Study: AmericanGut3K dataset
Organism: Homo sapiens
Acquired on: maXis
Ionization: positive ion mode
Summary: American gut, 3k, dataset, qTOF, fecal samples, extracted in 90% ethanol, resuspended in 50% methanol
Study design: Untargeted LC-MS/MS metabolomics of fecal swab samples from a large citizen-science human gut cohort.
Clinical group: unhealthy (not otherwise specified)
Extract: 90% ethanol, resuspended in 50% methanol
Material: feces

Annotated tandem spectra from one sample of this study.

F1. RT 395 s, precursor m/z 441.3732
441.3732,100 "C30H49O2+ precursor"
423.3631,63 "C30H47O+ (H2O lost)"
203.1793,23 "C15H23+"
424.3650,20
221.1897,19 "C15H25O+"
163.1485,18 "C12H19+"
135.1172,18 "C10H15+"
149.1322,17 "C11H17+"
175.1492,16 "C13H19+"
215.1803,16 "C16H23+"
177.1636,14 "C13H21+"
219.1754,14 "C15H23O+"
95.0861,13 "C7H11+"
247.2068,13 "C17H27O+"
121.1014,13 "C9H13+"
207.1754,12 "C14H23O+"
161.1326,12 "C12H17+"
233.1897,11 "C16H25O+"
111.0802,11 "C7H11O+"
229.1954,11 "C17H25+"
189.1640,10 "C14H21+"
109.1020,10 "C8H13+"
201.1645,10 "C15H21+"
133.1030,9
193.1597,9 "C13H21O+"
195.1742,9 "C13H23O+"
119.0860,9 "C9H11+"
191.1771,8
159.1158,7
217.1938,7
145.1004,7 "C11H13+"
411.3618,7 "C29H47O+ (CH2O lost)"
123.1156,6
405.3527,6 "C30H45+ (2 H2O lost)"
187.1490,6 "C14H19+"
147.1165,6 "C11H15+"
ID: Composition C30H49O2+; not identified further. Likely class: Prenol lipids.

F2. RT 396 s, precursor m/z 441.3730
441.3718,100 "C30H49O2+ precursor"
423.3615,74 "C30H47O+ (H2O lost)"
203.1801,28 "C15H23+"
163.1487,20 "C12H19+"
221.1912,19
247.2059,19 "C17H27O+"
424.3665,16
189.1638,16 "C14H21+"
233.1901,15 "C16H25O+"
95.0861,15 "C7H11+"
109.1010,14 "C8H13+"
215.1791,14 "C16H23+"
135.1168,13 "C10H15+"
229.1963,13
133.1009,13 "C10H13+"
219.1722,13
217.1950,13 "C16H25+"
175.1487,11 "C13H19+"
177.1631,11 "C13H21+"
191.1800,9 "C14H23+"
123.1167,9 "C9H15+"
149.1309,9
121.1012,9 "C9H13+"
161.1341,9
201.1647,7 "C15H21+"
119.0852,7 "C9H11+"
147.1181,7
111.0803,7 "C7H11O+"
195.1726,7
193.1582,7 "C13H21O+"
137.1327,7 "C10H17+"
207.1747,6 "C14H23O+"
159.1187,6
173.1334,6 "C13H17+"
411.3655,6
187.1474,5 "C14H19+"
ID: Composition C30H49O2+; not identified further. Likely class: Prenol lipids.

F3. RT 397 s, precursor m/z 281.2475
141.1272,100 "C9H17O+"
281.2463,38 "C18H33O2+ precursor"
253.2537,36 "C17H33O+ (CO lost)"
109.1034,36
83.0859,32 "C6H11+"
263.2375,30 "C18H31O+ (H2O lost)"
123.1160,28 "C9H15+"
133.1035,27
97.1014,23 "C7H13+"
245.2245,22
95.0836,22
165.1624,18
121.1005,17 "C9H13+"
135.1178,14 "C10H15+"
125.0970,13 "C8H13O+"
151.1480,12 "C11H19+"
111.1167,12 "C8H15+"
163.1444,11
151.1110,10 "C10H15O+"
81.0711,10
141.0895,10
149.1277,9
175.1532,9
161.1325,9
165.1255,9
125.1336,9
93.0684,9
181.1532,8
85.0654,7 "C5H9O+"
142.1285,7
254.2519,7
91.0554,6
112.0835,6
221.2209,6
236.2458,6
119.0611,6
ID: Composition C18H33O2+; not identified further.

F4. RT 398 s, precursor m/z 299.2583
299.2583,100 "C18H35O3+ precursor"
141.1278,36 "C9H17O+"
281.2468,27 "C18H33O2+ (H2O lost)"
245.2263,24 "C18H29+ (3 H2O lost)"
253.2525,23 "C17H33O+ (CH2O2 lost)"
263.2384,23
97.1015,18 "C7H13+"
111.1172,12 "C8H15+"
81.0690,11 "C6H9+"
95.0854,10 "C7H11+"
83.0860,9 "C6H11+"
109.1011,8 "C8H13+"
235.2442,7
123.1168,6 "C9H15+"
107.0852,6 "C8H11+"
165.1266,6
151.1118,5 "C10H15O+"
207.1743,5
139.1479,5 "C10H19+"
254.2570,5
121.1017,5 "C9H13+"
193.1563,4
125.1321,4 "C9H17+"
179.1425,4
181.1572,4
264.2382,4
246.2313,4
282.2496,4
151.1474,4 "C11H19+"
165.1657,4
133.0994,3
98.1035,3
169.1214,3
161.1323,3 "C12H17+"
135.1149,3
147.1188,3
ID: Composition C18H35O3+; not identified further.

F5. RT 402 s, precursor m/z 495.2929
495.2919,100 "C25H44NaO8+ precursor"
375.2523,23 "C23H35O4+"
435.2729,20 "C23H40NaO6+ (C2H4O2 lost)"
493.3129,10
433.2928,6 "C24H42NaO5+ (CH2O3 lost)"
436.2732,5
493.3929,5
315.2324,4
376.2520,4
373.2731,4 "C24H37O3+"
149.1331,3 "C11H17+"
325.2746,3 "C20H37O3+"
81.0702,3 "C6H9+"
163.1447,3
195.1313,2
255.2318,2 "C16H31O2+"
177.1623,2
123.1173,2 "C9H15+"
231.2114,2 "C17H27+"
164.1557,2
234.2359,2
479.3530,2
147.1167,2 "C11H15+"
177.0554,1 "C10H9O3+"
326.2782,1
251.0634,1
144.0790,1
168.1236,1
437.2823,1
95.0829,1
155.1473,1
195.0708,1
315.7060,1
98.9815,1
204.1530,1
283.2663,1
ID: Likely formula C25H44O8 ([M+Na]+, ion C25H44NaO8+). Likely class: Carboxylic acids and derivatives.

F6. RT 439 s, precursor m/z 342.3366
342.3368,100 "C21H44NO2+ precursor"
104.1070,68 "C5H14NO+"
86.0967,13 "C5H12N+"
105.1104,5
324.3283,3
ID: Likely formula C21H43NO2 ([M+H]+, ion C21H44NO2+).
Structure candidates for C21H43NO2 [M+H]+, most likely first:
  N-[(2R)-1-hydroxy-3-methylbutan-2-yl]hexadecanamide, CCCCCCCCCCCCCCCC(=O)NC(CO)C(C)C 0.30
  other 0.70

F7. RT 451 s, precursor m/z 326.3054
326.3062,100 "C20H40NO2+ precursor"
102.0910,79 "C5H12NO+"
279.2366,12
225.2182,8
324.2007,8
83.0860,7 "C6H11+"
297.2048,6
282.8303,6
310.3180,5
95.0864,5 "C7H11+"
324.7135,4
312.2252,4
205.0904,4
81.0714,4
173.0574,4
296.2609,3
84.0814,3 "C5H10N+"
103.9812,3
ID: Composition C20H40NO2+; not identified further.
Structure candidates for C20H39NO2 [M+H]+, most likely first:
  N-(4-oxopentyl)pentadecanamide, CCCCCCCCCCCCCCC(=O)NCCCC(C)=O 0.24
  other 0.76

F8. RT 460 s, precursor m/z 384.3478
338.3429,100 "C22H44NO+ (CH2O2 lost)"
339.3450,32
97.0992,15
321.3163,15 "C22H41O+ (CH5NO2 lost)"
83.0859,12 "C6H11+"
382.4390,12
111.1154,10
139.1457,10
142.1268,8
144.0711,7
322.3158,7
315.8978,7
382.2635,7
261.2544,7
143.0513,7
226.2198,6
301.2867,6
107.0843,6
119.0884,6
141.1286,6
282.2838,6
368.9760,6
171.1152,5
367.3411,5
81.0695,5 "C6H9+"
269.1388,5
338.2607,5
128.1098,5
191.1768,5
301.1810,5
303.3047,5 "C22H39+ (CH7NO3 lost)"
93.0727,4
133.1009,4 "C10H13+"
199.1460,4
221.2284,4
325.3141,4
ID: Composition C23H46NO3+; not identified further.

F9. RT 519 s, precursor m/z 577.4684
339.3266,100 "C22H43O2+"
340.3278,27
117.0912,9 "C6H13O2+"
559.4716,8
86.0603,5
403.3584,4
279.2321,4 "C18H31O2+"
ID: Likely formula C32H64O8 ([M+H]+, ion C32H65O8+).
Structure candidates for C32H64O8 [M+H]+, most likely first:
  CCCCCCCCCCCCCCCCCC(=O)OCCCCOCCOCCOCCOCCOCCO 0.19
  CCCCCCCCCCCCCCCCCCCC(=O)OCCOCCOCCOCCOCCOCCO (in silico) 0.13
  CCCCCCCCC=CCCCCCCCCOCCOCCOCCOCCOCCOCCOCCO 0.03
  other 0.65

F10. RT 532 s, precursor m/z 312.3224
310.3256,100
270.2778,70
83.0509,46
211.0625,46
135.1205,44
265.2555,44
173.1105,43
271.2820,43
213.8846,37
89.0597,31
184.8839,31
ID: Unknown.

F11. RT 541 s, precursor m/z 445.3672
445.3658,100 "C29H49O3+ precursor"
139.0751,93 "C8H11O2+"
443.3393,38
307.2997,37 "C21H39O+"
443.2927,33
289.2861,25
81.0696,25 "C6H9+"
193.0864,23 "C11H13O3+"
427.3558,22
417.3747,19
83.0853,19 "C6H11+"
137.1316,15 "C10H17+"
290.2922,15
97.0986,15
163.1488,15 "C12H19+"
231.1381,13 "C15H19O2+"
193.1256,13
217.1223,12 "C14H17O2+"
428.3651,12 "C29H48O2+•"
139.0531,11
111.1158,10
123.1167,10 "C9H15+"
177.1617,10
221.1137,10
151.0805,9
165.0555,9 "C9H9O3+"
93.0689,9
308.3062,9
95.0848,8 "C7H11+"
305.2119,8 "C19H29O3+"
319.2281,8
181.0897,8
235.1323,8 "C14H19O3+"
165.0980,8
149.1345,7
107.0848,7 "C8H11+"
ID: Composition C29H49O3+; not identified further.

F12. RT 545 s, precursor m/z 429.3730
429.3733,100 "C29H49O2+ precursor"
165.0910,65 "C10H13O2+"
191.1077,10 "C12H15O2+"
149.0962,9 "C10H13O+"
205.1217,8 "C13H17O2+"
177.0922,7
166.0919,6
163.1119,5 "C11H15O+"
81.0705,4 "C6H9+"
219.1376,4 "C14H19O2+"
175.1129,4
233.1532,4 "C15H21O2+"
427.2996,4
192.1091,3
201.1258,3
427.3587,3
109.0994,3
ID: Composition C29H49O2+; not identified further. Likely class: Prenol lipids.
Structure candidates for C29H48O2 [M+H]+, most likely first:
  Cc1c(C)c2c(c(C)c1O)CCC(C)(C=CCC(C)CCCC(C)CCCC(C)C)O2 0.26
  other 0.74

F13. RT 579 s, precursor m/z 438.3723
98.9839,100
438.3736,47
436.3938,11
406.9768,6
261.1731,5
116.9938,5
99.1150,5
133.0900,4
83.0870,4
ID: Unknown.

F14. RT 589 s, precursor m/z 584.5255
524.5049,100 "C33H66NO3+ (C2H4O2 lost)"
584.5308,42 "C35H70NO5+ precursor"
566.5144,38 "C35H68NO4+ (H2O lost)"
252.2690,32 "C17H34N+"
525.5046,31
270.2795,29 "C17H36NO+"
271.2796,14
506.4931,13 "C33H64NO2+ (C2H6O3 lost)"
526.5105,11
567.5261,11
582.5529,9
81.0717,9
272.2593,9 "C16H34NO2+"
564.5507,7
582.4529,7
582.8746,6
273.2600,6
486.4253,6
240.2711,6
494.4939,5 "C32H64NO2+ (C3H6O3 lost)"
567.4816,5
569.5168,5
209.1579,5
157.1037,4
283.2638,4 "C18H35O2+"
155.0630,4
161.1324,4 "C12H17+"
282.2787,4 "C18H36NO+"
581.5076,4
252.2113,4
264.1613,4
ID: Likely formula C35H69NO5 ([M+H]+, ion C35H70NO5+).

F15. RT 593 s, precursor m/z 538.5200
264.2682,100 "C18H34N+"
520.5079,91 "C34H66NO2+ (H2O lost)"
538.5167,35 "C34H68NO3+ precursor"
536.4371,34
252.2665,31
282.2805,30
265.2714,23
444.3803,23
521.5210,21
268.2617,21
147.1154,20
199.1484,15 "C15H19+"
98.9866,14
388.3101,14
105.0702,14 "C8H9+"
119.0846,14
121.1083,14
522.5723,14
313.2781,12
522.5300,12
281.3008,12
123.1214,11
167.0862,11
270.2806,11
223.1494,10
502.5024,10
198.1463,10
263.1796,9
205.1069,9
169.1132,9
190.1736,9
133.0851,8
176.1610,8
197.1348,8
388.2688,8
489.7991,8
ID: Cer 18:1;O2/16:0, C34H67NO3, [M+H]+; ceramide by its class-specific fragments. Double-bond positions are not determined.
